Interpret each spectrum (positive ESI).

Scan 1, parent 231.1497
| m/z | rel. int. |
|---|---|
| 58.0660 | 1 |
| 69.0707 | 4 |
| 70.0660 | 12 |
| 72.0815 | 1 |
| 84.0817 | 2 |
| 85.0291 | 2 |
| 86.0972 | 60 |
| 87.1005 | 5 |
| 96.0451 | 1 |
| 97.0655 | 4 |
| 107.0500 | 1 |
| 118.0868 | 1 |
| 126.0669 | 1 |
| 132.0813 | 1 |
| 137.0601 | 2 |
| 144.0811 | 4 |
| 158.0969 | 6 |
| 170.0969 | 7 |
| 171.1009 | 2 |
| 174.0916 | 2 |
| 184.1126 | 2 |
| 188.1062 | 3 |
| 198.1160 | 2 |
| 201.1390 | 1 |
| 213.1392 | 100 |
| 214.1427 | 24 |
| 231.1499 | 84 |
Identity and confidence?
C14H19N2O+; most likely C14H18N2O as [M+H]+. No structure assigned. Elutes at 1.6 min.
Peak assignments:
- m/z 70.0660 C4H8N+
- m/z 86.0972 C5H12N+
- m/z 158.0969 C11H12N+
- m/z 170.0969 C12H12N+
- m/z 213.1392 C14H17N2+
- m/z 231.1499 C14H19N2O+ precursor

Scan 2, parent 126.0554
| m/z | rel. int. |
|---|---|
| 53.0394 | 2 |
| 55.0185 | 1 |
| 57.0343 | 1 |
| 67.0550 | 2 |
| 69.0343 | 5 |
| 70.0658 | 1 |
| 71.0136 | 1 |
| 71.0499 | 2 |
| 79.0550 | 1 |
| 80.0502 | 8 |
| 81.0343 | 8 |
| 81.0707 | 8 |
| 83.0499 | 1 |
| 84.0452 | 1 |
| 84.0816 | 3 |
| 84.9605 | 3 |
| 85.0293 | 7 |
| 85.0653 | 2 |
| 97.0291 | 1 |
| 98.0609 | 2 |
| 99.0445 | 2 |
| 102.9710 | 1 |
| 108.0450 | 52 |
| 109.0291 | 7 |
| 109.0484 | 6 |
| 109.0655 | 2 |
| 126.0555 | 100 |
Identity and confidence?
The ion is C6H8NO2+. Elutes at 1.5 min.
Peak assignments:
- m/z 69.0343 C4H5O+
- m/z 71.0499 C4H7O+
- m/z 80.0502 C5H6N+
- m/z 81.0343 C5H5O+
- m/z 85.0293 C4H5O2+
- m/z 99.0445 C5H7O2+
- m/z 108.0450 C6H6NO+
- m/z 109.0291 C6H5O2+
- m/z 126.0555 C6H8NO2+ precursor

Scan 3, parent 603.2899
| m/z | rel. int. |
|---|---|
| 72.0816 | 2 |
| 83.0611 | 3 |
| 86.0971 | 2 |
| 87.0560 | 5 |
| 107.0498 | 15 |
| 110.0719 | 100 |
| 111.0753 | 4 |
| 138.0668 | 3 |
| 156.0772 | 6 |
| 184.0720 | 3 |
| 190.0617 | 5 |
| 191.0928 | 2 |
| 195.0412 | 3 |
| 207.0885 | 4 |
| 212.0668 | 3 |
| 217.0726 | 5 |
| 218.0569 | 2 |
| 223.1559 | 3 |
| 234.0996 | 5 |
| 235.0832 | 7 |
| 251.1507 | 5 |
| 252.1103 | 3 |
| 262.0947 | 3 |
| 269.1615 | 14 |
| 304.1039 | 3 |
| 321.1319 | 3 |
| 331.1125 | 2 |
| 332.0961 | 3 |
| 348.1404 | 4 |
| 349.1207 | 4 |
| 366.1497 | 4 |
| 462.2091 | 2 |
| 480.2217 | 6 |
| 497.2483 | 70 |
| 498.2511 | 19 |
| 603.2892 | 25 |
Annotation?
C27H39N8O8+; most likely C27H38N8O8 as [M+H]+. No structure assigned. Class: Polypeptides. Elutes at 1.5 min.
Peak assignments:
- m/z 87.0560 C3H7N2O+
- m/z 107.0498 C7H7O+
- m/z 110.0719 C5H8N3+
- m/z 156.0772 C6H10N3O2+
- m/z 190.0617 C9H8N3O2+
- m/z 234.0996 C10H12N5O2+
- m/z 349.1207 C20H17N2O4+
- m/z 480.2217 C20H30N7O7+
- m/z 497.2483 C20H33N8O7+
- m/z 603.2892 C27H39N8O8+ precursor

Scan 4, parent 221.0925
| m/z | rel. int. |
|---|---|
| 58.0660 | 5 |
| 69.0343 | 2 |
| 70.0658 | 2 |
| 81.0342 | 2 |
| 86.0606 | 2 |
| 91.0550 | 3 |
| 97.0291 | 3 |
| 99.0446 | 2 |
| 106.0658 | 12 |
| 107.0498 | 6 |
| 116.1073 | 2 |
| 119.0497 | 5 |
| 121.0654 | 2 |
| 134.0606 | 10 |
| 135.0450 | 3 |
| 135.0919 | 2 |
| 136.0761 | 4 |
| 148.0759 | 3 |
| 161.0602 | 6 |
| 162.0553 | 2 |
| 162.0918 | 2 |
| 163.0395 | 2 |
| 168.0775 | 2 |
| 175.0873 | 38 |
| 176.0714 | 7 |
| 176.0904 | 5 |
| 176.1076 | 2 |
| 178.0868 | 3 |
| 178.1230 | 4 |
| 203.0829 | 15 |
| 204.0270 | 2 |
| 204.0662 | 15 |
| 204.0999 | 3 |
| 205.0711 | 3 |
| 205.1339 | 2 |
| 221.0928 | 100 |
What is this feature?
C11H13N2O3+; most likely C11H12N2O3 as [M+H]+. No structure assigned. Elutes at 1.5 min.
Peak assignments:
- m/z 58.0660 C3H8N+
- m/z 69.0343 C4H5O+
- m/z 70.0658 C4H8N+
- m/z 81.0342 C5H5O+
- m/z 86.0606 C4H8NO+
- m/z 91.0550 C7H7+
- m/z 97.0291 C5H5O2+
- m/z 99.0446 C5H7O2+
- m/z 106.0658 C7H8N+
- m/z 107.0498 C7H7O+
- m/z 119.0497 C8H7O+
- m/z 121.0654 C8H9O+
- m/z 134.0606 C8H8NO+
- m/z 135.0450 C8H7O2+
- m/z 135.0919 C8H11N2+
- m/z 136.0761 C8H10NO+
- m/z 148.0759 C9H10NO+
- m/z 161.0602 C10H9O2+
- m/z 162.0553 C9H8NO2+
- m/z 162.0918 C10H12NO+
- m/z 163.0395 C9H7O3+
- m/z 175.0873 C10H11N2O+
- m/z 176.0714 C10H10NO2+
- m/z 178.0868 C10H12NO2+
- m/z 203.0829 C11H11N2O2+
- m/z 204.0662 C11H10NO3+
- m/z 221.0928 C11H13N2O3+ precursor

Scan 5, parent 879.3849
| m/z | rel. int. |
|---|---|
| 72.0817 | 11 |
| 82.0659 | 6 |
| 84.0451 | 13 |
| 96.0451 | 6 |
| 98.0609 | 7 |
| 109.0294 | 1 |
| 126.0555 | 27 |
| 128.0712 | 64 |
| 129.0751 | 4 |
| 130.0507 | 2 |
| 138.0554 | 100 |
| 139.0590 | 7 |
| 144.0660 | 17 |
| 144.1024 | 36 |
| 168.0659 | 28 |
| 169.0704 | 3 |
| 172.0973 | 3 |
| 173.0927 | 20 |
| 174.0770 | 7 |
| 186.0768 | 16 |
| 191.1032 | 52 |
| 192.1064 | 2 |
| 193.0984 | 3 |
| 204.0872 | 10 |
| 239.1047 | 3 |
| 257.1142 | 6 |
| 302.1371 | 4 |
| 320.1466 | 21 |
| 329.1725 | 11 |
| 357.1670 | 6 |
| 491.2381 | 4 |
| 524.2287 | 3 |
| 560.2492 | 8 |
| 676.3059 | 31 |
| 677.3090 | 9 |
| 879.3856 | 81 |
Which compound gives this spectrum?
C36H59N6O19+; most likely C36H58N6O19 as [M+H]+. No structure assigned. Class: Carboxylic acids and derivatives. Elutes at 1.5 min.
Chance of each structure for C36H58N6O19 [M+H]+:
- CC(=O)NC1C(OC2C3COC(O3)C(NC(C)=O)C2OC(C)C(=O)NC(C(=O)NC(CCC(=O)NC(CCCC(N)C(=O)O)C(=O)O)C(=O)O)C(C)C)OC(CO)C(O)C1O (in silico) 0.17
- none of these 0.83
Peak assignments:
- m/z 72.0817 C4H10N+
- m/z 82.0659 C5H8N+
- m/z 84.0451 C4H6NO+
- m/z 96.0451 C5H6NO+
- m/z 98.0609 C5H8NO+
- m/z 126.0555 C6H8NO2+
- m/z 128.0712 C6H10NO2+
- m/z 138.0554 C7H8NO2+
- m/z 144.0660 C6H10NO3+
- m/z 144.1024 C7H14NO2+
- m/z 168.0659 C8H10NO3+
- m/z 173.0927 C7H13N2O3+
- m/z 174.0770 C7H12NO4+
- m/z 186.0768 C8H12NO4+
- m/z 191.1032 C7H15N2O4+
- m/z 204.0872 C8H14NO5+
- m/z 257.1142 C11H17N2O5+
- m/z 320.1466 C12H22N3O7+
- m/z 329.1725 C15H25N2O6+
- m/z 357.1670 C16H25N2O7+
- m/z 879.3856 C36H59N6O19+ precursor

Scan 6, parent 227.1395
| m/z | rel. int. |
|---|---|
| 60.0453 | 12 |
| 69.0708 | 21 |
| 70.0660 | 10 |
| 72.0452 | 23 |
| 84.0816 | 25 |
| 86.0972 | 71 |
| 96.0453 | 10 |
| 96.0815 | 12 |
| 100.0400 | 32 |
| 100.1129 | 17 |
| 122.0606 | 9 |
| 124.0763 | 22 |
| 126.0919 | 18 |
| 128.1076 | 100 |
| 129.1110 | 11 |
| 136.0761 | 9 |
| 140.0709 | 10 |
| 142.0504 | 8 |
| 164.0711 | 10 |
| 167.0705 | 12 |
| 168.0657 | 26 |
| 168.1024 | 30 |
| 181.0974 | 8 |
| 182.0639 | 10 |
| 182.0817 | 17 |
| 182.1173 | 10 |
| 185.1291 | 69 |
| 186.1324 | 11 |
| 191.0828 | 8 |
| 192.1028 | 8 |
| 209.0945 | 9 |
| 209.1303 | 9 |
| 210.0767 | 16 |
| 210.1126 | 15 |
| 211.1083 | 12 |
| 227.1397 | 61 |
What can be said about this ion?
The ion is C11H19N2O3+. Elutes at 1.6 min.
Peak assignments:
- m/z 60.0453 C2H6NO+
- m/z 69.0708 C5H9+
- m/z 70.0660 C4H8N+
- m/z 72.0452 C3H6NO+
- m/z 84.0816 C5H10N+
- m/z 86.0972 C5H12N+
- m/z 96.0453 C5H6NO+
- m/z 96.0815 C6H10N+
- m/z 100.0400 C4H6NO2+
- m/z 100.1129 C6H14N+
- m/z 122.0606 C7H8NO+
- m/z 124.0763 C7H10NO+
- m/z 126.0919 C7H12NO+
- m/z 128.1076 C7H14NO+
- m/z 136.0761 C8H10NO+
- m/z 140.0709 C7H10NO2+
- m/z 142.0504 C6H8NO3+
- m/z 164.0711 C9H10NO2+
- m/z 167.0705 C9H11O3+
- m/z 168.0657 C8H10NO3+
- m/z 168.1024 C9H14NO2+
- m/z 181.0974 C9H13N2O2+
- m/z 182.0817 C9H12NO3+
- m/z 185.1291 C9H17N2O2+
- m/z 192.1028 C11H14NO2+
- m/z 209.1303 C11H17N2O2+
- m/z 210.1126 C11H16NO3+
- m/z 211.1083 C10H15N2O3+
- m/z 227.1397 C11H19N2O3+ precursor

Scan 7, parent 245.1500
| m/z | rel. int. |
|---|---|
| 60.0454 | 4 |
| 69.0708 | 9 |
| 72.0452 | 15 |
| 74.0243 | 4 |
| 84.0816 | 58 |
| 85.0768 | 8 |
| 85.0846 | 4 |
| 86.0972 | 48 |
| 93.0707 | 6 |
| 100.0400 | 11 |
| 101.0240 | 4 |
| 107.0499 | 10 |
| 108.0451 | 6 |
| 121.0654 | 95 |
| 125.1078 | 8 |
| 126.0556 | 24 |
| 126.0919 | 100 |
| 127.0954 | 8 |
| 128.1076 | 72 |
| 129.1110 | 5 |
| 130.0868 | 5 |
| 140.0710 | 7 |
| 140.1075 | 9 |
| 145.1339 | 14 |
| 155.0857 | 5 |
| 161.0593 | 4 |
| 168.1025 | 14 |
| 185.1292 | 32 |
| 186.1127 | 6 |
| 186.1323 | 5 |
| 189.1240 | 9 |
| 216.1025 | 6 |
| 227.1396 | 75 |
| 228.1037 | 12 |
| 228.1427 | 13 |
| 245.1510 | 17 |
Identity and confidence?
The ion is C11H21N2O4+. Elutes at 1.5 min.
Peak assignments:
- m/z 60.0454 C2H6NO+
- m/z 69.0708 C5H9+
- m/z 72.0452 C3H6NO+
- m/z 84.0816 C5H10N+
- m/z 85.0768 C4H9N2+
- m/z 86.0972 C5H12N+
- m/z 93.0707 C7H9+
- m/z 100.0400 C4H6NO2+
- m/z 101.0240 C4H5O3+
- m/z 107.0499 C7H7O+
- m/z 108.0451 C6H6NO+
- m/z 121.0654 C8H9O+
- m/z 125.1078 C7H13N2+
- m/z 126.0556 C6H8NO2+
- m/z 126.0919 C7H12NO+
- m/z 128.1076 C7H14NO+
- m/z 130.0868 C6H12NO2+
- m/z 140.0710 C7H10NO2+
- m/z 140.1075 C8H14NO+
- m/z 145.1339 C7H17N2O+
- m/z 168.1025 C9H14NO2+
- m/z 185.1292 C9H17N2O2+
- m/z 186.1127 C9H16NO3+
- m/z 189.1240 C8H17N2O3+
- m/z 227.1396 C11H19N2O3+
- m/z 245.1510 C11H21N2O4+ precursor

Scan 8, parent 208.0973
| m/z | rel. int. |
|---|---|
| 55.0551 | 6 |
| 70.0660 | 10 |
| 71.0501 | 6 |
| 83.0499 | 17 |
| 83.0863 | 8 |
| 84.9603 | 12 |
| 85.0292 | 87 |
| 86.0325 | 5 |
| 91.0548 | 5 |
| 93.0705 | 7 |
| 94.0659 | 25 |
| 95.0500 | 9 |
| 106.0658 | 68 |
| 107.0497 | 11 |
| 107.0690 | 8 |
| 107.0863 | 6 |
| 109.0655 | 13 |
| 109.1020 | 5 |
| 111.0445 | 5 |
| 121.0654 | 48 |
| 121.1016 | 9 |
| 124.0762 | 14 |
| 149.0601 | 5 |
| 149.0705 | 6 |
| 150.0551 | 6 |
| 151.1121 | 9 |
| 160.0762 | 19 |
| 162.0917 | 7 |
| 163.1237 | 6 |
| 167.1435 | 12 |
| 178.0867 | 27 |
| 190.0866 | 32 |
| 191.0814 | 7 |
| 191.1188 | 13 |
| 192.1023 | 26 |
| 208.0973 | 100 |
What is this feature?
C11H14NO3+; most likely C11H13NO3 as [M+H]+. No structure assigned. Elutes at 1.5 min.
Peak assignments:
- m/z 55.0551 C4H7+
- m/z 70.0660 C4H8N+
- m/z 71.0501 C4H7O+
- m/z 83.0499 C5H7O+
- m/z 83.0863 C6H11+
- m/z 85.0292 C4H5O2+
- m/z 91.0548 C7H7+
- m/z 93.0705 C7H9+
- m/z 94.0659 C6H8N+
- m/z 95.0500 C6H7O+
- m/z 106.0658 C7H8N+
- m/z 107.0497 C7H7O+
- m/z 107.0863 C8H11+
- m/z 109.0655 C7H9O+
- m/z 109.1020 C8H13+
- m/z 111.0445 C6H7O2+
- m/z 121.0654 C8H9O+
- m/z 121.1016 C9H13+
- m/z 124.0762 C7H10NO+
- m/z 149.0601 C9H9O2+
- m/z 150.0551 C8H8NO2+
- m/z 160.0762 C10H10NO+
- m/z 162.0917 C10H12NO+
- m/z 178.0867 C10H12NO2+
- m/z 190.0866 C11H12NO2+
- m/z 208.0973 C11H14NO3+ precursor

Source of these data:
Organism or sample type: Cyrtopodium glutiniferum
Instrument: Q Exactive Plus
Preparation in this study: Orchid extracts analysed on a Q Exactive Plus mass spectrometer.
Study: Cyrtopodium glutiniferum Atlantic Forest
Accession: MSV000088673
